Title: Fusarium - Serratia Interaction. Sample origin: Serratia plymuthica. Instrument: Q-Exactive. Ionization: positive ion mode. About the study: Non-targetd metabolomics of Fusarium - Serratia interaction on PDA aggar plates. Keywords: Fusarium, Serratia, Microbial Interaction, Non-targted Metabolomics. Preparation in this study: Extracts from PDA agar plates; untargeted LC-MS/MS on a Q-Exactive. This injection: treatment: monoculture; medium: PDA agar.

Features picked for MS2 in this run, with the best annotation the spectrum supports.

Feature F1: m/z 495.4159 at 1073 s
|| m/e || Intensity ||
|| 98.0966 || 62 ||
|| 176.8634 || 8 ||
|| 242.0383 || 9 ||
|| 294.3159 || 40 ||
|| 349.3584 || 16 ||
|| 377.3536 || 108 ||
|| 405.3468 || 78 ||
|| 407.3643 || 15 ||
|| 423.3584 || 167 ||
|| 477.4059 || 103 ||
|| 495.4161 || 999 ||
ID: Ion formula C29H55N2O4+; adduct and structure open.
Assigned peaks: m/z 495.4161 C29H55N2O4+ precursor; m/z 477.4059 C29H53N2O3+ loss of H2O; m/z 423.3584 C25H47N2O3+ loss of C4H8O; m/z 407.3643 C25H47N2O2+ loss of C4H8O2; m/z 405.3468 C25H45N2O2+ loss of C4H10O2; m/z 377.3536 C24H45N2O+ loss of C5H10O3; m/z 349.3584 C23H45N2+ loss of C6H10O4; m/z 294.3159 C20H40N+; m/z 98.0966 C6H12N+

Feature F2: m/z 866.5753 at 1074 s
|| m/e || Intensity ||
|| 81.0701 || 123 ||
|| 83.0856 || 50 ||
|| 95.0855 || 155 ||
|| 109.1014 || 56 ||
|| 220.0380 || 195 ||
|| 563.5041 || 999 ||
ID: C44H85NO13P+; most likely C44H84NO13P as [M+H]+. No structure assigned. Class: Glycerophospholipids.
Assigned peaks: m/z 563.5041 C36H67O4+; m/z 220.0380 C7H11NO5P+; m/z 109.1014 C8H13+; m/z 95.0855 C7H11+; m/z 83.0856 C6H11+; m/z 81.0701 C6H9+

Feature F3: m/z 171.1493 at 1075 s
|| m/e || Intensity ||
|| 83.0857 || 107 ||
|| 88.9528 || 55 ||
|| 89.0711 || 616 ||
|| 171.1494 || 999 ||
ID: C9H19N2O+; most likely C9H18N2O as [M+H]+. No structure assigned.
Assigned peaks: m/z 171.1494 C9H19N2O+ precursor; m/z 89.0711 C3H9N2O+ loss of C6H10; m/z 83.0857 C6H11+ loss of C3H8N2O
Chance of each structure for C9H18N2O [M+H]+: 8% 2-amino-N-cyclohexylpropanamide, CC(N)C(=O)NC1CCCCC1; 4% 2-(methylamino)-N-(1-methylcyclopentyl)acetamide, CNCC(=O)NC1(C)CCCC1; 4% 1-Cyclohexyl-3-ethylurea, CCNC(=O)NC1CCCCC1; 84% something else

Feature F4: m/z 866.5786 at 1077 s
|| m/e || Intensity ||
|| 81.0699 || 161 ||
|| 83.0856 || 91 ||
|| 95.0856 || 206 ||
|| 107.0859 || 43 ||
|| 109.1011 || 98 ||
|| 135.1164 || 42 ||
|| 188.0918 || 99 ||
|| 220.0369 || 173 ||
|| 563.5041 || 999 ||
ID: C44H85NO13P+; most likely C44H84NO13P as [M+H]+. No structure assigned. Class: Glycerophospholipids.
Assigned peaks: m/z 563.5041 C36H67O4+; m/z 220.0369 C7H11NO5P+; m/z 188.0918 C8H14NO4+; m/z 135.1164 C10H15+; m/z 109.1011 C8H13+; m/z 107.0859 C8H11+; m/z 95.0856 C7H11+; m/z 83.0856 C6H11+; m/z 81.0699 C6H9+

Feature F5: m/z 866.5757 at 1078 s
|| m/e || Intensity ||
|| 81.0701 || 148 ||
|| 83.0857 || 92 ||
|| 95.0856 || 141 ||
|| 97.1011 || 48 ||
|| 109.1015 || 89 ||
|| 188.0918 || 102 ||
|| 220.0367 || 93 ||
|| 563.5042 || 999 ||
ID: C44H85NO13P+; most likely C44H84NO13P as [M+H]+. No structure assigned. Class: Glycerophospholipids.
Assigned peaks: m/z 563.5042 C36H67O4+; m/z 220.0367 C7H11NO5P+; m/z 188.0918 C8H14NO4+; m/z 109.1015 C8H13+; m/z 97.1011 C7H13+; m/z 95.0856 C7H11+; m/z 83.0857 C6H11+; m/z 81.0701 C6H9+

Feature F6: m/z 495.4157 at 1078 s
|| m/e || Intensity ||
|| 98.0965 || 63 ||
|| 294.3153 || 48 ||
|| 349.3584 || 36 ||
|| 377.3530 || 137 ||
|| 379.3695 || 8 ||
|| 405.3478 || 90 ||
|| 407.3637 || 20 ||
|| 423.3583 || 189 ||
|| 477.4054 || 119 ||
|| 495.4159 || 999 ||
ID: Ion formula C29H55N2O4+; adduct and structure open.
Assigned peaks: m/z 495.4159 C29H55N2O4+ precursor; m/z 477.4054 C29H53N2O3+ loss of H2O; m/z 423.3583 C25H47N2O3+ loss of C4H8O; m/z 407.3637 C25H47N2O2+ loss of C4H8O2; m/z 405.3478 C25H45N2O2+ loss of C4H10O2; m/z 379.3695 C24H47N2O+ loss of C5H8O3; m/z 377.3530 C24H45N2O+ loss of C5H10O3; m/z 349.3584 C23H45N2+ loss of C6H10O4; m/z 294.3153 C20H40N+; m/z 98.0965 C6H12N+

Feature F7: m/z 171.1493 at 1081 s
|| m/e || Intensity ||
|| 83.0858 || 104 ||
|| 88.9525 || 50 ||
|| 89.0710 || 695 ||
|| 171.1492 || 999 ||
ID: C9H19N2O+; most likely C9H18N2O as [M+H]+. No structure assigned.
Assigned peaks: m/z 171.1492 C9H19N2O+ precursor; m/z 89.0710 C3H9N2O+ loss of C6H10; m/z 83.0858 C6H11+ loss of C3H8N2O
Chance of each structure for C9H18N2O [M+H]+: 8% 2-amino-N-cyclohexylpropanamide, CC(N)C(=O)NC1CCCCC1; 4% 2-(methylamino)-N-(1-methylcyclopentyl)acetamide, CNCC(=O)NC1(C)CCCC1; 4% 1-Cyclohexyl-3-ethylurea, CCNC(=O)NC1CCCCC1; 84% something else

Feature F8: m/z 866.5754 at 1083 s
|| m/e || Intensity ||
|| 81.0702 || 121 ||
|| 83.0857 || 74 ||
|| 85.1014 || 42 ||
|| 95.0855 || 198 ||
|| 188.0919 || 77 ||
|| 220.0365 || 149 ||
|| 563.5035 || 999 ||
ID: C44H85NO13P+; most likely C44H84NO13P as [M+H]+. No structure assigned. Class: Glycerophospholipids.
Assigned peaks: m/z 563.5035 C36H67O4+; m/z 220.0365 C7H11NO5P+; m/z 188.0919 C8H14NO4+; m/z 95.0855 C7H11+; m/z 85.1014 C6H13+; m/z 83.0857 C6H11+; m/z 81.0702 C6H9+

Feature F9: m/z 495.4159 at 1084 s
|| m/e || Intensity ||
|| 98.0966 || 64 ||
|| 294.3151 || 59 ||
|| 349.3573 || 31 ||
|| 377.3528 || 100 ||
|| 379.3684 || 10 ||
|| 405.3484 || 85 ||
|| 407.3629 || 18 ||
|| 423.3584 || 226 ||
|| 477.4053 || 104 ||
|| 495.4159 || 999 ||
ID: Ion formula C29H55N2O4+; adduct and structure open.
Assigned peaks: m/z 495.4159 C29H55N2O4+ precursor; m/z 477.4053 C29H53N2O3+ loss of H2O; m/z 423.3584 C25H47N2O3+ loss of C4H8O; m/z 407.3629 C25H47N2O2+ loss of C4H8O2; m/z 405.3484 C25H45N2O2+ loss of C4H10O2; m/z 379.3684 C24H47N2O+ loss of C5H8O3; m/z 377.3528 C24H45N2O+ loss of C5H10O3; m/z 349.3573 C23H45N2+ loss of C6H10O4; m/z 294.3151 C20H40N+; m/z 98.0966 C6H12N+

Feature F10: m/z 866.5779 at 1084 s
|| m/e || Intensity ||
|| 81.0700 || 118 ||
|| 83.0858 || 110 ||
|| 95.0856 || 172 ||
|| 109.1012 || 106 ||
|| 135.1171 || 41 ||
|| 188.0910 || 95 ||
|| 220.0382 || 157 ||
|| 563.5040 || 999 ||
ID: C44H85NO13P+; most likely C44H84NO13P as [M+H]+. No structure assigned.
Assigned peaks: m/z 563.5040 C36H67O4+; m/z 188.0910 C8H14NO4+; m/z 135.1171 C10H15+; m/z 109.1012 C8H13+; m/z 95.0856 C7H11+; m/z 83.0858 C6H11+; m/z 81.0700 C6H9+

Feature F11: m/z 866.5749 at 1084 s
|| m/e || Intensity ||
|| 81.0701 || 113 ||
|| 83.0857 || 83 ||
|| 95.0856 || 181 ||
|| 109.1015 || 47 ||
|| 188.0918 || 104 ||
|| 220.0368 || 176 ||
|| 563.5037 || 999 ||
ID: C44H85NO13P+; most likely C44H84NO13P as [M+H]+. No structure assigned. Class: Glycerophospholipids.
Assigned peaks: m/z 563.5037 C36H67O4+; m/z 220.0368 C7H11NO5P+; m/z 188.0918 C8H14NO4+; m/z 109.1015 C8H13+; m/z 95.0856 C7H11+; m/z 83.0857 C6H11+; m/z 81.0701 C6H9+

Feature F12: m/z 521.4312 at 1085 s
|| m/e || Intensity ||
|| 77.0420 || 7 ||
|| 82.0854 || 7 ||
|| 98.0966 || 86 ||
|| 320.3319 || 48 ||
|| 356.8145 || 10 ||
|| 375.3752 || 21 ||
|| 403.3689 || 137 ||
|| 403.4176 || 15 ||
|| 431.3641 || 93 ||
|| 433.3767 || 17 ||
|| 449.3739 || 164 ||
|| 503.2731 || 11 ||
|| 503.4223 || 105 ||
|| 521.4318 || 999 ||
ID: Ion C31H57N2O4+; neutral C31H56N2O4, RDBE 5; structure open.
Assigned peaks: m/z 521.4318 C31H57N2O4+ precursor; m/z 503.4223 C31H55N2O3+ loss of H2O; m/z 449.3739 C27H49N2O3+ loss of C4H8O; m/z 433.3767 C27H49N2O2+ loss of C4H8O2; m/z 431.3641 C27H47N2O2+ loss of C4H10O2; m/z 403.3689 C26H47N2O+ loss of C5H10O3; m/z 375.3752 C25H47N2+ loss of C6H10O4; m/z 320.3319 C22H42N+; m/z 98.0966 C6H12N+

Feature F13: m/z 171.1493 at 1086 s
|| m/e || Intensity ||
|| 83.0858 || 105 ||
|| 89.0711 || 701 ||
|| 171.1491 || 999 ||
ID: C9H19N2O+; most likely C9H18N2O as [M+H]+. No structure assigned.
Assigned peaks: m/z 171.1491 C9H19N2O+ precursor; m/z 89.0711 C3H9N2O+ loss of C6H10; m/z 83.0858 C6H11+ loss of C3H8N2O
Chance of each structure for C9H18N2O [M+H]+: 8% 2-amino-N-cyclohexylpropanamide, CC(N)C(=O)NC1CCCCC1; 4% 2-(methylamino)-N-(1-methylcyclopentyl)acetamide, CNCC(=O)NC1(C)CCCC1; 4% 1-Cyclohexyl-3-ethylurea, CCNC(=O)NC1CCCCC1; 84% something else

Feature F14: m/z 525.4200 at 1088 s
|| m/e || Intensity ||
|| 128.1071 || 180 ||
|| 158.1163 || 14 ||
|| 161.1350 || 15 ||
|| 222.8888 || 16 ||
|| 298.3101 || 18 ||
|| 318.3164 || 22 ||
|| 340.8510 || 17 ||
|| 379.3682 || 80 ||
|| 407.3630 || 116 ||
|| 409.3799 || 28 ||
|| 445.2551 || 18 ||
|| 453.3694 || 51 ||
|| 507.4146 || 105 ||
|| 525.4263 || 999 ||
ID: Unassigned.

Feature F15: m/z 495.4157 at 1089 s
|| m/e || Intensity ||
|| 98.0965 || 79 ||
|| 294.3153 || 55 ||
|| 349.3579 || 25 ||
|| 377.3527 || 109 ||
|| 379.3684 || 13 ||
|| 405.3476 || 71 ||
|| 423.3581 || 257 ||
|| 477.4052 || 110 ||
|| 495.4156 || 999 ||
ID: Ion formula C29H55N2O4+; adduct and structure open.
Assigned peaks: m/z 495.4156 C29H55N2O4+ precursor; m/z 477.4052 C29H53N2O3+ loss of H2O; m/z 423.3581 C25H47N2O3+ loss of C4H8O; m/z 405.3476 C25H45N2O2+ loss of C4H10O2; m/z 379.3684 C24H47N2O+ loss of C5H8O3; m/z 377.3527 C24H45N2O+ loss of C5H10O3; m/z 349.3579 C23H45N2+ loss of C6H10O4; m/z 294.3153 C20H40N+; m/z 98.0965 C6H12N+

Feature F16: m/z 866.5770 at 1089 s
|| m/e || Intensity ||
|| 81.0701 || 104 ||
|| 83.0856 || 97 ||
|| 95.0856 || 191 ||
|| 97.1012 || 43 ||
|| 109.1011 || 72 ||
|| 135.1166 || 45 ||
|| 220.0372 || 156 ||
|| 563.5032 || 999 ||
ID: C44H85NO13P+; most likely C44H84NO13P as [M+H]+. No structure assigned. Class: Glycerophospholipids.
Assigned peaks: m/z 563.5032 C36H67O4+; m/z 220.0372 C7H11NO5P+; m/z 135.1166 C10H15+; m/z 109.1011 C8H13+; m/z 97.1012 C7H13+; m/z 95.0856 C7H11+; m/z 83.0856 C6H11+; m/z 81.0701 C6H9+

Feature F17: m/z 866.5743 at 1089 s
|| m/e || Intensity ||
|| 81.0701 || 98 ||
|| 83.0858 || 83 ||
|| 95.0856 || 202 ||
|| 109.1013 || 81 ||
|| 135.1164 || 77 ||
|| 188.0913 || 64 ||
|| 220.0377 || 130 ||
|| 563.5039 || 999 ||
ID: C44H85NO13P+; most likely C44H84NO13P as [M+H]+. No structure assigned.
Assigned peaks: m/z 563.5039 C36H67O4+; m/z 220.0377 C7H11NO5P+; m/z 188.0913 C8H14NO4+; m/z 135.1164 C10H15+; m/z 109.1013 C8H13+; m/z 95.0856 C7H11+; m/z 83.0858 C6H11+; m/z 81.0701 C6H9+

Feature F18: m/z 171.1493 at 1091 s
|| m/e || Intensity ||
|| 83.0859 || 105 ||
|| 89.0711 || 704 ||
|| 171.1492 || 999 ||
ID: C9H19N2O+; most likely C9H18N2O as [M+H]+. No structure assigned.
Assigned peaks: m/z 171.1492 C9H19N2O+ precursor; m/z 89.0711 C3H9N2O+ loss of C6H10; m/z 83.0859 C6H11+ loss of C3H8N2O
Chance of each structure for C9H18N2O [M+H]+: 8% 2-amino-N-cyclohexylpropanamide, CC(N)C(=O)NC1CCCCC1; 4% 2-(methylamino)-N-(1-methylcyclopentyl)acetamide, CNCC(=O)NC1(C)CCCC1; 4% 1-Cyclohexyl-3-ethylurea, CCNC(=O)NC1CCCCC1; 84% something else

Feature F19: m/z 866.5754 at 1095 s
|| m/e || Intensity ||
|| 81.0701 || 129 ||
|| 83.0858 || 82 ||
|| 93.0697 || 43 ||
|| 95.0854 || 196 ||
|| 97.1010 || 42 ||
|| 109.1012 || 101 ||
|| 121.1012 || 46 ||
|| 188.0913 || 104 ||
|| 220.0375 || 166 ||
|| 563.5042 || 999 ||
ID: C44H85NO13P+; most likely C44H84NO13P as [M+H]+. No structure assigned.
Assigned peaks: m/z 563.5042 C36H67O4+; m/z 220.0375 C7H11NO5P+; m/z 188.0913 C8H14NO4+; m/z 121.1012 C9H13+; m/z 109.1012 C8H13+; m/z 97.1010 C7H13+; m/z 95.0854 C7H11+; m/z 93.0697 C7H9+; m/z 83.0858 C6H11+; m/z 81.0701 C6H9+

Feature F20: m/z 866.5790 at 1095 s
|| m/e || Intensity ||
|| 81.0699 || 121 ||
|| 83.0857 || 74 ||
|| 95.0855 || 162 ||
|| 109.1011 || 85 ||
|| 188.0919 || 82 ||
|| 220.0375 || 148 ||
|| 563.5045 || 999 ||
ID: C44H85NO13P+; most likely C44H84NO13P as [M+H]+. No structure assigned. Class: Glycerophospholipids.
Assigned peaks: m/z 563.5045 C36H67O4+; m/z 220.0375 C7H11NO5P+; m/z 188.0919 C8H14NO4+; m/z 109.1011 C8H13+; m/z 95.0855 C7H11+; m/z 83.0857 C6H11+; m/z 81.0699 C6H9+

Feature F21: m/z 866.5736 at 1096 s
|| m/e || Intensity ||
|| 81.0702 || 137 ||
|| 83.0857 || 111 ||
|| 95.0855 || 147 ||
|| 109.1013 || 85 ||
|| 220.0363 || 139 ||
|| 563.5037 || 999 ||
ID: C44H85NO13P+; most likely C44H84NO13P as [M+H]+. No structure assigned. Class: Glycerophospholipids.
Assigned peaks: m/z 563.5037 C36H67O4+; m/z 220.0363 C7H11NO5P+; m/z 109.1013 C8H13+; m/z 95.0855 C7H11+; m/z 83.0857 C6H11+; m/z 81.0702 C6H9+

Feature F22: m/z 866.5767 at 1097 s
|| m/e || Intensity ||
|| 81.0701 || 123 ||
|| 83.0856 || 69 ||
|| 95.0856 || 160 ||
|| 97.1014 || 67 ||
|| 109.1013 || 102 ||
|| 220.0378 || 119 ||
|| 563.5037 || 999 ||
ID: C44H85NO13P+; most likely C44H84NO13P as [M+H]+. No structure assigned.
Assigned peaks: m/z 563.5037 C36H67O4+; m/z 220.0378 C7H11NO5P+; m/z 109.1013 C8H13+; m/z 97.1014 C7H13+; m/z 95.0856 C7H11+; m/z 83.0856 C6H11+; m/z 81.0701 C6H9+

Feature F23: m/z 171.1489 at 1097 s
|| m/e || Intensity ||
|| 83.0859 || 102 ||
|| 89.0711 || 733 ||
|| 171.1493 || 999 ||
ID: C9H19N2O+; most likely C9H18N2O as [M+H]+. No structure assigned.
Assigned peaks: m/z 171.1493 C9H19N2O+ precursor; m/z 89.0711 C3H9N2O+ loss of C6H10; m/z 83.0859 C6H11+ loss of C3H8N2O
Chance of each structure for C9H18N2O [M+H]+: 8% 2-amino-N-cyclohexylpropanamide, CC(N)C(=O)NC1CCCCC1; 4% 2-(methylamino)-N-(1-methylcyclopentyl)acetamide, CNCC(=O)NC1(C)CCCC1; 4% 1-Cyclohexyl-3-ethylurea, CCNC(=O)NC1CCCCC1; 84% something else

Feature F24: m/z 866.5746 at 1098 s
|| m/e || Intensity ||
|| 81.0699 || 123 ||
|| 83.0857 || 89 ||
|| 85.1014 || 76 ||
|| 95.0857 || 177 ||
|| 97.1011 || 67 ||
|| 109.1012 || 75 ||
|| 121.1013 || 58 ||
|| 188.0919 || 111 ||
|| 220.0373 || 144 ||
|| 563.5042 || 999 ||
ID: C44H85NO13P+; most likely C44H84NO13P as [M+H]+. No structure assigned. Class: Glycerophospholipids.
Assigned peaks: m/z 563.5042 C36H67O4+; m/z 220.0373 C7H11NO5P+; m/z 188.0919 C8H14NO4+; m/z 121.1013 C9H13+; m/z 109.1012 C8H13+; m/z 97.1011 C7H13+; m/z 95.0857 C7H11+; m/z 85.1014 C6H13+; m/z 83.0857 C6H11+; m/z 81.0699 C6H9+

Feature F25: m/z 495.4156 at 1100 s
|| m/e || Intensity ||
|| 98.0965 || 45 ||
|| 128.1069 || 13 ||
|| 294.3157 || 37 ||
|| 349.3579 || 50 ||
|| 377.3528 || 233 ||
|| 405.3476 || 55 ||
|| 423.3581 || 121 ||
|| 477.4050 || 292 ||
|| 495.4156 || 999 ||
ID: Ion formula C29H55N2O4+; adduct and structure open.
Assigned peaks: m/z 495.4156 C29H55N2O4+ precursor; m/z 477.4050 C29H53N2O3+ loss of H2O; m/z 423.3581 C25H47N2O3+ loss of C4H8O; m/z 405.3476 C25H45N2O2+ loss of C4H10O2; m/z 377.3528 C24H45N2O+ loss of C5H10O3; m/z 349.3579 C23H45N2+ loss of C6H10O4; m/z 294.3157 C20H40N+; m/z 128.1069 C7H14NO+; m/z 98.0965 C6H12N+

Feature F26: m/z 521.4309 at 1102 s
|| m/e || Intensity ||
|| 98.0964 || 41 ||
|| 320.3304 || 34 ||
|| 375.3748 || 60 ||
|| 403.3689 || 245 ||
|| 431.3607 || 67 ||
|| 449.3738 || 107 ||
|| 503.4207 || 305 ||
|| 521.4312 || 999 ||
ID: Formula C31H56N2O4 ([M+H]+), rings plus double bonds: 5. No structure assigned.
Assigned peaks: m/z 521.4312 C31H57N2O4+ precursor; m/z 503.4207 C31H55N2O3+ loss of H2O; m/z 449.3738 C27H49N2O3+ loss of C4H8O; m/z 403.3689 C26H47N2O+ loss of C5H10O3; m/z 375.3748 C25H47N2+ loss of C6H10O4; m/z 320.3304 C22H42N+; m/z 98.0964 C6H12N+

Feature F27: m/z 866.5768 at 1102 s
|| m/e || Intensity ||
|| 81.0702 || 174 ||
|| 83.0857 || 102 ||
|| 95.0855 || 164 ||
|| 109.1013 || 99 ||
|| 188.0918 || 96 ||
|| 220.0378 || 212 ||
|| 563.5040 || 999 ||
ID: C44H85NO13P+; most likely C44H84NO13P as [M+H]+. No structure assigned. Class: Glycerophospholipids.
Assigned peaks: m/z 563.5040 C36H67O4+; m/z 220.0378 C7H11NO5P+; m/z 188.0918 C8H14NO4+; m/z 109.1013 C8H13+; m/z 95.0855 C7H11+; m/z 83.0857 C6H11+; m/z 81.0702 C6H9+

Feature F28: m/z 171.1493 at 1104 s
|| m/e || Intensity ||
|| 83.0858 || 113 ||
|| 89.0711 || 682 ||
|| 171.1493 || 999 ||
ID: C9H19N2O+; most likely C9H18N2O as [M+H]+. No structure assigned.
Assigned peaks: m/z 171.1493 C9H19N2O+ precursor; m/z 89.0711 C3H9N2O+ loss of C6H10; m/z 83.0858 C6H11+ loss of C3H8N2O
Chance of each structure for C9H18N2O [M+H]+: 10% 3-Cyclohexyl-1,1-dimethylurea, CN(C)C(=O)NC1CCCCC1; 90% something else

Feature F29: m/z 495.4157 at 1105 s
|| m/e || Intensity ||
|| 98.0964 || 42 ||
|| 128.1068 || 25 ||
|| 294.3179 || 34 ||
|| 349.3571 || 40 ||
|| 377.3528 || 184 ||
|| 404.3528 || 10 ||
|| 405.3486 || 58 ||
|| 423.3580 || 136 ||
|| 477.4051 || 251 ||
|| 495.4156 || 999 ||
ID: Ion formula C29H55N2O4+; adduct and structure open.
Assigned peaks: m/z 495.4156 C29H55N2O4+ precursor; m/z 477.4051 C29H53N2O3+ loss of H2O; m/z 423.3580 C25H47N2O3+ loss of C4H8O; m/z 405.3486 C25H45N2O2+ loss of C4H10O2; m/z 404.3528 C26H46NO2+ loss of C3H9NO2; m/z 377.3528 C24H45N2O+ loss of C5H10O3; m/z 349.3571 C23H45N2+ loss of C6H10O4; m/z 128.1068 C7H14NO+; m/z 98.0964 C6H12N+

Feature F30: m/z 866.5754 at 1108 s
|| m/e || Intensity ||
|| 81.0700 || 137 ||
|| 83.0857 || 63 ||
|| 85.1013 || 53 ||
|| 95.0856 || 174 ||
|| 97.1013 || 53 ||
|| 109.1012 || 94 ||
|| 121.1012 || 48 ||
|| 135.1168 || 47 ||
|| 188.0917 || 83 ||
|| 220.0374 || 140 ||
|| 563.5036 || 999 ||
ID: C44H85NO13P+; most likely C44H84NO13P as [M+H]+. No structure assigned. Class: Glycerophospholipids.
Assigned peaks: m/z 563.5036 C36H67O4+; m/z 220.0374 C7H11NO5P+; m/z 188.0917 C8H14NO4+; m/z 135.1168 C10H15+; m/z 121.1012 C9H13+; m/z 109.1012 C8H13+; m/z 97.1013 C7H13+; m/z 95.0856 C7H11+; m/z 85.1013 C6H13+; m/z 83.0857 C6H11+; m/z 81.0700 C6H9+

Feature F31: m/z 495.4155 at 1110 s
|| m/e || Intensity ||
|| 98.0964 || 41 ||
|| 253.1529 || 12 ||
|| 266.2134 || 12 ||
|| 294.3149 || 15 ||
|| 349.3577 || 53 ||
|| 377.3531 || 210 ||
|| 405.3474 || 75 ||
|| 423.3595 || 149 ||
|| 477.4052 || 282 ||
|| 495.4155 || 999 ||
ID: Ion formula C29H55N2O4+; adduct and structure open.
Assigned peaks: m/z 495.4155 C29H55N2O4+ precursor; m/z 477.4052 C29H53N2O3+ loss of H2O; m/z 423.3595 C25H47N2O3+ loss of C4H8O; m/z 405.3474 C25H45N2O2+ loss of C4H10O2; m/z 377.3531 C24H45N2O+ loss of C5H10O3; m/z 349.3577 C23H45N2+ loss of C6H10O4; m/z 294.3149 C20H40N+; m/z 98.0964 C6H12N+

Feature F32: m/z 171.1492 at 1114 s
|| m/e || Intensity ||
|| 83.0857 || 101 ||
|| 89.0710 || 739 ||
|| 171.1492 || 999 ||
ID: C9H19N2O+; most likely C9H18N2O as [M+H]+. No structure assigned.
Assigned peaks: m/z 171.1492 C9H19N2O+ precursor; m/z 89.0710 C3H9N2O+ loss of C6H10; m/z 83.0857 C6H11+ loss of C3H8N2O
Chance of each structure for C9H18N2O [M+H]+: 10% 3-Cyclohexyl-1,1-dimethylurea, CN(C)C(=O)NC1CCCCC1; 90% something else

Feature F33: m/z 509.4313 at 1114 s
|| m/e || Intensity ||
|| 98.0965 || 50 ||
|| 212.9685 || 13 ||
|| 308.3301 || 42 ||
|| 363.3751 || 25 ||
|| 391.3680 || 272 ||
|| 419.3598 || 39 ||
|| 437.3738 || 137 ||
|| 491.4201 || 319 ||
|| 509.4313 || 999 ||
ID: Ion formula probably C30H57N2O4+.
Assigned peaks: m/z 509.4313 C30H57N2O4+ precursor; m/z 491.4201 C30H55N2O3+ loss of H2O; m/z 437.3738 C26H49N2O3+ loss of C4H8O; m/z 391.3680 C25H47N2O+ loss of C5H10O3; m/z 363.3751 C24H47N2+ loss of C6H10O4; m/z 308.3301 C21H42N+; m/z 98.0965 C6H12N+
